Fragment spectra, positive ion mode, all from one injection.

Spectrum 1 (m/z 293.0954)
strong (>30%): 107.049 [C7H7O+] 153.036 [C8H9OS+] 160.075 [C10H10NO+] 217.097 [C12H13N2O2+ (C2H4OS lost)] 218.104 [C12H14N2O2+•]
medium (5-30%): 112.062 125.070 [C6H9N2O+] 148.075 [C9H10NO+] 176.071 [C10H10NO2+] 176.115 177.118 188.071 [C11H10NO2+] 189.078 [C11H11NO2+•] 189.102 [C11H13N2O+] 203.082 [C11H11N2O2+ (C3H6OS lost)] 219.108 245.092 [C13H13N2O3+ (CH4S lost)] 246.099 [C13H14N2O3+•]
What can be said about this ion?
C14H17N2O3S+; most likely C14H16N2O3S as [M+H]+. No structure assigned. Likely class: Carboxylic acids and derivatives. Estimated probability 0.98. Observed at 205 s.
Structure candidates for C14H16N2O3S [M+H]+, most likely first: CSC1C(=O)N(C)C(=Cc2ccc(O)cc2)C(=O)N1C (in silico) 0.19; none of these 0.81

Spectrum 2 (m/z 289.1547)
strong (>30%): 175.111 [C12H15O+]
medium (5-30%): 107.049 [C7H7O+] 133.064 [C9H9O+] 147.080 [C10H11O+] 176.114
Annotation?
C16H21N2O3+; most likely C16H20N2O3 as [M+H]+. No structure assigned. Estimated probability 0.95. Observed at 207 s.

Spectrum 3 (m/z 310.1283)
strong (>30%): 175.075 [C11H11O2+] 193.049 [C10H9O4+] 194.053 219.065 [C12H11O4+ (C3H9NO2 lost)]
medium (5-30%): 145.065 [C10H9O+] 165.054 [C9H9O3+] 176.078 220.069 233.081 247.096 [C14H15O4+ (CH5NO2 lost)] 275.092
weak (<5%): 203.106 [C13H15O2+]
What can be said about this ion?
C15H20NO6+; most likely C15H16O6 as [M+NH4]+. No structure assigned. Likely class: Isocoumarans. Estimated probability 0.99. Observed at 214 s.
Structure candidates for C15H16O6 [M+NH4]+, most likely first: COc1c(C)c(OCC=C(C)C(=O)O)cc2c1COC2=O 0.15; COc1c(C)c2c(c(O)c1CC=C(C)C(=O)O)C(=O)OC2 0.10; COc1c(C)c2c(c3c1CC(C(C)C(=O)O)O3)C(=O)OC2 (in silico) 0.05; none of these 0.70

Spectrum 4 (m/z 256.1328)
strong (>30%): 105.033 [C7H5O+]
medium (5-30%): 77.039 [C6H5+] 91.054 [C7H7+] 95.048 [C6H7O+] 106.037 117.069 [C9H9+]
weak (<5%): 115.054 [C9H7+]
Annotation?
Ion formula C16H18NO2+; adduct and structure open. Likely class: Benzene and substituted derivatives. Estimated probability 1.00. Observed at 215 s.

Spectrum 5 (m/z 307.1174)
strong (>30%): 193.049 [C10H9O4+]
medium (5-30%): 165.054 [C9H9O3+] 194.053
What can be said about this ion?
C16H19O6+; most likely C16H18O6 as [M+H]+. No structure assigned. Estimated probability 0.97. Observed at 216 s.
Structure candidates for C16H18O6 [M+H]+, most likely first: 6-O-Desmethyl-mycophenolic acid, CC(=CCc1c(O)c(C)c2c(c1O)C(=O)OC2)CCC(=O)O 0.13; Cc1c(O)c2c(c3c1COC3=O)OC(C)(CCC(=O)O)CC2 0.06; COc1cc2c(c(O)c1CC=C(C)CCC(=O)O)C(=O)OC2 0.04; Cc1c2c(c(O)c3c1OC(C)(CCC(=O)O)CC3)C(=O)OC2 0.04; none of these 0.73

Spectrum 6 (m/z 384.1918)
strong (>30%): 132.044 [C8H6NO+] 139.086 [C7H11N2O+] 200.107 [C13H14NO+] 224.107 [C15H14NO+] 252.104 253.099 297.111 [C18H17O4+ (C3H9N3 lost)] 298.118 [C16H16N3O3+ (C5H10O lost)] 366.181 [C21H24N3O3+ (H2O lost)]
medium (5-30%): 120.044 [C7H6NO+] 158.060 [C10H8NO+] 158.096 [C11H12N+] 167.081 [C8H11N2O2+] 172.112 [C12H14N+] 241.133 [C15H17N2O+] 270.122 [C15H16N3O2+] 321.161 348.170 [C21H22N3O2+ (2 H2O lost)]
What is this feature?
C21H26N3O4+; most likely C21H25N3O4 as [M+H]+. No structure assigned. Estimated probability 0.99. Observed at 216 s.
Structure candidates for C21H25N3O4 [M+H]+, most likely first: C=CC(C)(C)C12Nc3ccccc3C1(O)CC1(O)C(=O)N3CCCC3C(=O)N12 (in silico) 0.06; CC(C)CC1N2C(=O)C3CCCN3C(=O)C2(O)CC12C(=O)Nc1ccccc12 0.03; C=CC(C)(C)C1(CC2(O)NC(=O)C3CCCN3C2=O)C(=O)Nc2ccccc21 (in silico) 0.03; none of these 0.88

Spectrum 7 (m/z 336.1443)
strong (>30%): 175.039 [C10H7O3+] 193.049 [C10H9O4+] 205.049 [C11H9O4+] 245.081 [C14H13O4+ (C3H9NO2 lost)] 273.113 301.108
medium (5-30%): 119.048 [C8H7O+] 176.042 206.053 207.065 [C11H11O4+] 215.107 [C14H15O2+] 231.065 [C13H11O4+] 247.096 [C14H15O4+ (C3H7NO2 lost)] 259.096 [C15H15O4+ (C2H7NO2 lost)] 274.116 283.096 [C17H15O4+ (2 H2O + NH3 lost)] 302.111 319.118
What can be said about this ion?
C17H22NO6+; most likely C17H18O6 as [M+NH4]+. No structure assigned. Estimated probability 0.98. Observed at 219 s.
Structure candidates for C17H18O6 [M+NH4]+, most likely first: CC(=CCc1c(O)c2c(c(C)c1C=O)COC2=O)CCC(=O)O 0.24; COc1c(C)c2c(c3c1CC(C1(C)CCC(=O)O1)O3)C(=O)OC2 0.13; COc1c(C)c2c(c(O)c1CC#CCCCC(=O)O)C(=O)OC2 0.08; Mycochromenic acid, COc1c(C)c2c(c3c1C=CC(C)(CCC(=O)O)O3)C(=O)OC2 0.07; COc1cc2c(c3c1C=CC(C)(CCC(=O)O)CO3)C(=O)OC2 0.06; none of these 0.42

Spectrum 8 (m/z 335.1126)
strong (>30%): 173.021 203.034 [C11H7O4+] 207.065 [C11H11O4+] 221.044 [C11H9O5+]
medium (5-30%): 123.084 175.037 177.057 191.105 [C12H15O2+] 193.051 205.049 [C11H9O4+] 209.042 215.102 219.068 227.106 [C15H15O2+] 255.101 [C16H15O3+ (CH4O4 lost)] 273.113 301.106 317.106
Which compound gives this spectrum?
Ion formula C17H19O7+; adduct and structure open. Estimated probability 0.99. Observed at 229 s.

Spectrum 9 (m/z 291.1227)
strong (>30%): 159.044 [C10H7O2+] 207.065 [C11H11O4+ (C5H8O lost)]
medium (5-30%): 145.064 [C10H9O+] 175.075 [C11H11O2+] 177.054 [C10H9O3+] 208.069 249.112 [C14H17O4+ (C2H2O lost)] 258.089 273.112 [C16H17O4+ (H2O lost)]
weak (<5%): 160.047
Best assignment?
C16H19O5+; most likely C16H18O5 as [M+H]+. No structure assigned. Estimated probability 0.83. Observed at 229 s.
Structure candidates for C16H18O5 [M+H]+, most likely first: COc1c(C)c2c(c(O)c1CC=C(C)C(C)=O)C(=O)OC2 (in silico) 0.20; none of these 0.80

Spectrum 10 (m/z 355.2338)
strong (>30%): 86.096 [C5H12N+] 143.118 [C7H15N2O+] 157.133 [C8H17N2O+] 185.128 [C9H17N2O2+]
medium (5-30%): 87.099 129.065 [C5H9N2O2+] 171.112 [C8H15N2O2+] 199.180 [C11H23N2O+] 227.175 [C12H23N2O2+] 242.149 [C11H20N3O3+]
weak (<5%): 154.159 [C10H20N+] 162.092 [C10H12NO+] 169.133 [C9H17N2O+] 186.132
Annotation?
C17H31N4O4+; most likely C17H30N4O4 as [M+H]+. No structure assigned. Likely class: Carboxylic acids and derivatives. Estimated probability 0.98. Observed at 229 s.

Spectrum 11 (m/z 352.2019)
strong (>30%): 130.065 [C9H8N+]
medium (5-30%): 131.068 198.128 [C14H16N+] 284.141
weak (<5%): 170.060 [C11H8NO+]
What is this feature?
Tentative: Deoxybrevianamide E (C21H25N3O2, [M+H]+), C=CC(C)(C)c1[nH]c2ccccc2c1CC1NC(=O)C2CCCN2C1=O, or a close isomer. The spectrum does not separate it from Tryprostatin B (CC(C)=CCc1[nH]c2ccccc2c1CC1NC(=O)C2CCCN2C1=O). Observed at 246 s.

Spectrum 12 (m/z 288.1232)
strong (>30%): 242.118 [C15H16NO2+ (CH2O2 lost)] 270.113
medium (5-30%): 162.091 [C10H12NO+] 174.091 [C11H12NO+] 186.092 216.065 [C12H10NO3+ (C4H8O lost)] 241.050 243.121 244.036
weak (<5%): 213.055 [C13H9O3+ (C3H9NO lost)] 217.069 271.059 271.118
What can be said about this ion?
Ion formula C16H18NO4+; adduct and structure open. Estimated probability 0.98. Observed at 248 s.

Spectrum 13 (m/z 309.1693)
strong (>30%): 105.069 [C8H9+] 119.085 [C9H11+] 131.085 [C10H11+] 143.085 [C11H11+] 145.101 [C11H13+] 157.100 [C12H13+] 159.117 173.133 185.133 [C14H17+] 231.137 [C15H19O2+ (C2H6O3 lost)]
medium (5-30%): 91.054 [C7H7+] 93.070 [C7H9+] 117.070 [C9H9+] 129.069 [C10H9+] 133.100 175.149 203.108 203.141
What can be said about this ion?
Ion formula C17H25O5+; adduct and structure open. Likely class: Prenol lipids. Estimated probability 1.00. Observed at 251 s.

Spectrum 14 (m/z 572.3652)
strong (>30%): 170.190 [C11H24N+] 271.238 [C15H31N2O2+]
medium (5-30%): 147.076 [C5H11N2O3+] 159.113 [C7H15N2O2+] 175.071 [C6H11N2O4+] 183.112 [C9H15N2O2+] 201.123 [C9H17N2O3+] 253.227 [C15H29N2O+] 256.129 [C11H18N3O4+] 270.145 [C12H20N3O4+] 272.241 288.156 299.233 [C16H31N2O3+] 354.239 357.177 [C17H27NO7+•] 368.255 375.188 [C17H29NO8+•] 437.277
Annotation?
C27H50N5O8+; most likely C27H49N5O8 as [M+H]+. No structure assigned. Estimated probability 0.97. Observed at 252 s.

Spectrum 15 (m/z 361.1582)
strong (>30%): 107.048 [C7H7O+] 217.097 [C12H13N2O2+] 218.104 [C12H14N2O2+•] 245.092 [C13H13N2O3+]
medium (5-30%): 143.027 144.035 148.075 [C9H10NO+] 150.091 153.036 [C8H9OS+] 159.057 160.075 [C10H10NO+] 165.054 176.070 [C10H10NO2+] 188.070 [C11H10NO2+] 189.033 219.107 246.098 249.069
Best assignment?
Tentative: Fusaperazine E (C19H24N2O3S, [M+H]+), CSC1C(=O)N(C)C(=Cc2ccc(OCC=C(C)C)cc2)C(=O)N1C, or a close isomer. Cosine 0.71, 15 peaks. Observed at 254 s.

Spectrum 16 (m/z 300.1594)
strong (>30%): 162.090 [C10H12NO+] 246.111 [C14H16NO3+ (C4H6 lost)] 282.148 [C18H20NO2+ (H2O lost)]
medium (5-30%): 95.087 119.086 [C9H11+] 123.082 147.043 [C9H7O2+] 151.076 [C9H11O2+] 165.055 [C9H9O3+] 175.075 [C11H11O2+] 191.073 207.064 228.103 265.124 267.123 283.140 298.253 300.160 [C18H22NO3+ precursor]
Best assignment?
Ion formula C18H22NO3+; adduct and structure open. Estimated probability 0.95. Observed at 256 s.

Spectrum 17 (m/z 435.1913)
strong (>30%): 162.054 [C9H8NO2+] 173.070 [C10H9N2O+] 325.071 349.119
medium (5-30%): 131.048 [C9H7O+] 146.059 [C9H8NO+] 149.047 150.054 [C8H8NO2+] 162.091 [C10H12NO+] 163.058 174.056 191.081 [C10H11N2O2+] 216.103 326.075 341.987 350.123 362.104 416.148
Annotation?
Ion formula C25H27N2O5+; adduct and structure open. Likely class: Carboxylic acids and derivatives. Estimated probability 0.92. Observed at 260 s.

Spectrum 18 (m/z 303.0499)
strong (>30%): 187.039 [C11H7O3+] 215.034 [C12H7O4+ (C3H4O3 lost)]
medium (5-30%): 159.044 [C10H7O2+] 188.043 207.065 216.038 243.030
weak (<5%): 177.055 195.065 271.026
Annotation?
Ion formula C15H11O7+; adduct and structure open. Estimated probability 0.99. Observed at 263 s.

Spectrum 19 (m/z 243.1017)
strong (>30%): 131.049 [C9H7O+] 152.062 [C12H8+•] 153.070 [C12H9+ (C3H6O3 lost)] 155.085 [C12H11+ (C3H4O3 lost)] 165.070 [C13H9+ (C2H6O3 lost)] 183.081 243.102 [C15H15O3+ precursor]
medium (5-30%): 103.054 [C8H7+] 115.054 [C9H7+] 128.062 [C10H8+•] 129.068 141.069 [C11H9+] 154.076 166.075 167.085 [C13H11+ (C2H4O3 lost)] 168.058 200.083 [C13H12O2+•] 211.076
Identity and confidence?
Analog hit: Desmethoxyyangonin | COc1cc(C=Cc2ccccc2)oc(=O)c1 | [M+H]+ | delta +14.0157 | +CH2. Formula C15H14O3, [M+H]+. The link is tentative. Observed at 263 s.

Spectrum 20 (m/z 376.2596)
strong (>30%): 302.187 [C19H26O3+•] 376.260 [C21H34N3O3+ precursor]
medium (5-30%): 209.128 [C11H17N2O2+] 218.128 [C12H16N3O+] 275.176 292.202 [C18H28O3+•] 293.188 [C19H23N3+•]
weak (<5%): 125.070 [C6H9N2O+] 126.054 [C6H8NO2+] 208.144 [C11H18N3O+] 210.129 219.112 [C12H15N2O2+] 251.164 [C15H23O3+] 252.167 276.180 294.191 303.189 358.249 [C21H32N3O2+ (H2O lost)]
What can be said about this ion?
Ion formula C21H34N3O3+; adduct and structure open. Likely class: Benzene and substituted derivatives. Estimated probability 0.94. Observed at 266 s.

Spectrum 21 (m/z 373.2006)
strong (>30%): 95.086 [C7H11+] 123.043 [C7H7O2+] 145.101 [C11H13+] 147.116 [C11H15+] 165.127 [C11H17O+] 175.147 [C13H19+] 187.148 [C14H19+] 221.153 [C14H21O2+] 233.153 [C15H21O2+] 251.164 [C15H23O3+]
medium (5-30%): 107.085 [C8H11+] 119.086 [C9H11+] 131.085 [C10H11+] 133.101 [C10H13+] 135.117 [C10H15+] 159.117 [C12H15+] 205.159 252.168
Best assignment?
C22H29O5+; most likely C22H28O5 as [M+H]+. No structure assigned. Estimated probability 0.94. Observed at 268 s.

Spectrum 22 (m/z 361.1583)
strong (>30%): 153.037 [C8H9OS+] 217.097 [C12H13N2O2+] 218.104 [C12H14N2O2+•] 245.092 [C13H13N2O3+]
medium (5-30%): 107.049 [C7H7O+] 125.070 [C6H9N2O+] 148.075 [C9H10NO+] 159.059 [C6H11N2OS+] 160.075 [C10H10NO+] 176.070 [C10H10NO2+] 187.054 188.070 [C11H10NO2+] 189.102 [C11H13N2O+] 203.081 219.108 246.099 [C13H14N2O3+•] 293.097
weak (<5%): 189.076
What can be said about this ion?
C19H24N2O3S, seen as [M+H]+. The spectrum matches Fusaperazine E, CSC1C(=O)N(C)C(=Cc2ccc(OCC=C(C)C)cc2)C(=O)N1C (MSI level 2). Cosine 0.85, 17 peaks. Observed at 275 s.

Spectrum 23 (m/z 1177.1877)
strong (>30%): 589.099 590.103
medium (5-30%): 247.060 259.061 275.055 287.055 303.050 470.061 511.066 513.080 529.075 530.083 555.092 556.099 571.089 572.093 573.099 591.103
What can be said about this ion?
Not annotated. Observed at 278 s.

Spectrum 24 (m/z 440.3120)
strong (>30%): 139.111 [C9H15O+] 210.185 [C13H24NO+] 228.196 [C13H26NO2+]
medium (5-30%): 72.081 [C4H10N+] 86.096 [C5H12N+] 98.096 [C6H12N+] 132.101 [C6H14NO2+] 140.114 156.137 157.133 [C8H17N2O+] 203.138 [C9H19N2O3+] 211.186 229.200 238.181 256.192 257.188 281.224 412.316 [C22H42N3O4+ (CO lost)]
What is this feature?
C23H42N3O5+; most likely C23H41N3O5 as [M+H]+. No structure assigned. Estimated probability 0.99. Observed at 279 s.
Structure candidates for C23H41N3O5 [M+H]+, most likely first: Beauveriolide VI, CCCCC(C)C1CC(=O)NC(C(C)C)C(=O)NC(C)C(=O)NC(CC(C)C)C(=O)O1 0.19; Beauveriolide V, CCCCC(C)C1CC(=O)NC(C(C)C)C(=O)NC(C)C(=O)NC(C(C)CC)C(=O)O1 0.13; none of these 0.68

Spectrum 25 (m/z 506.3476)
strong (>30%): 236.149 [C10H22NO5+] 506.348 [C29H48NO6+ precursor]
medium (5-30%): 237.152 331.199 488.337 [C29H46NO5+ (H2O lost)]
weak (<5%): 144.101 [C7H14NO2+] 161.133 [C12H17+]
Which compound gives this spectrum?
[M+H]+ of LDGTS 19:5, C29H47NO6 (rule-based lipid annotation). Observed at 288 s.

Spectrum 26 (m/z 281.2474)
strong (>30%): 81.070 [C6H9+] 95.085 [C7H11+] 109.099 123.080 [C8H11O+] 133.101 [C10H13+] 219.175 [C15H23O+ (C3H10O lost)]
medium (5-30%): 83.085 [C6H11+] 91.053 [C7H7+] 96.089 97.101 [C7H13+] 105.068 107.086 [C8H11+] 121.098 123.115 135.116 [C10H15+] 147.118 220.178 238.111
What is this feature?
Ion formula C18H33O2+; adduct and structure open. Estimated probability 1.00. Observed at 290 s.

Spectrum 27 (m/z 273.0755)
strong (>30%): 227.070 [C14H11O3+ (CH2O2 lost)] 255.065 [C15H11O4+ (H2O lost)] 273.076 [C15H13O5+ precursor]
medium (5-30%): 123.078 183.079 [C13H11O+ (C2H2O4 lost)] 184.050 [C12H8O2+•] 199.075 [C13H11O2+ (C2H2O3 lost)] 213.056 216.042 230.057 [C13H10O4+•] 231.067 245.079 [C14H13O4+ (CO lost)]
weak (<5%): 141.070 [C11H9+] 171.080 [C12H11O+] 202.063 228.076 256.068 258.051
What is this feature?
Ion formula C15H13O5+; adduct and structure open. Estimated probability 1.00. Observed at 292 s.
Structure candidates for C15H12O5 [M+H]+, most likely first: Toralactone, COc1cc(O)c2c(O)c3c(=O)oc(C)cc3cc2c1 0.05; 7-hydroxy-9-methoxy-4a-methylbenzo[c]chromene-2,6-dione, COc1cc(O)c2c(c1)C1=CC(=O)C=CC1(C)OC2=O 0.05; alternariol monomethyl ether, COc1cc(O)c2c(=O)oc3cc(O)cc(C)c3c2c1 0.03; none of these 0.87

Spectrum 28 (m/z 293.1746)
strong (>30%): 95.085 [C7H11+] 105.070 [C8H9+] 107.085 [C8H11+] 119.085 [C9H11+] 131.085 [C10H11+] 133.101 [C10H13+] 145.101 [C11H13+] 147.116 [C11H15+] 159.117 [C12H15+] 187.148 [C14H19+] 233.154 [C15H21O2+ (C2H4O2 lost)]
medium (5-30%): 91.054 [C7H7+] 93.070 [C7H9+] 117.069 [C9H9+] 121.101 [C9H13+] 175.147 [C13H19+] 191.106 215.143 [C15H19O+ (C2H6O3 lost)]
What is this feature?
Level 3: related to the [M+H]+ ion of Tulipinolide, C=C1C(=O)OC2C=C(C)CCC=C(C)CC(OC(C)=O)C12, with +H2 (+2.0157 Da). That gives C17H24O4 ([M+H]+). The formula is firmer than the structure. Observed at 294 s.

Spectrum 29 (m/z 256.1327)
strong (>30%): 105.033 [C7H5O+]
medium (5-30%): 77.039 [C6H5+] 91.054 [C7H7+] 106.037 115.054 [C9H7+] 117.070 [C9H9+] 137.095 [C9H13O+]
Best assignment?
Ion formula C16H18NO2+; adduct and structure open. Estimated probability 1.00. Observed at 299 s.

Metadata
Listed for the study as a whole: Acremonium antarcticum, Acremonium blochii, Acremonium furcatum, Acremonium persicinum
Instrument: impact HD
Preparation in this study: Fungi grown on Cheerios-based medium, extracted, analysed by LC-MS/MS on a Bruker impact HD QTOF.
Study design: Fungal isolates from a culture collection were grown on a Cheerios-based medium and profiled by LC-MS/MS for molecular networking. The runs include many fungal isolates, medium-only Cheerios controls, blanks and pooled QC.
Method: LC-MS/MS, Bruker impact HD
Medium: Cheerios-based medium
Dataset: Metabolomic fungi samples grown on a Cheerios-based medium
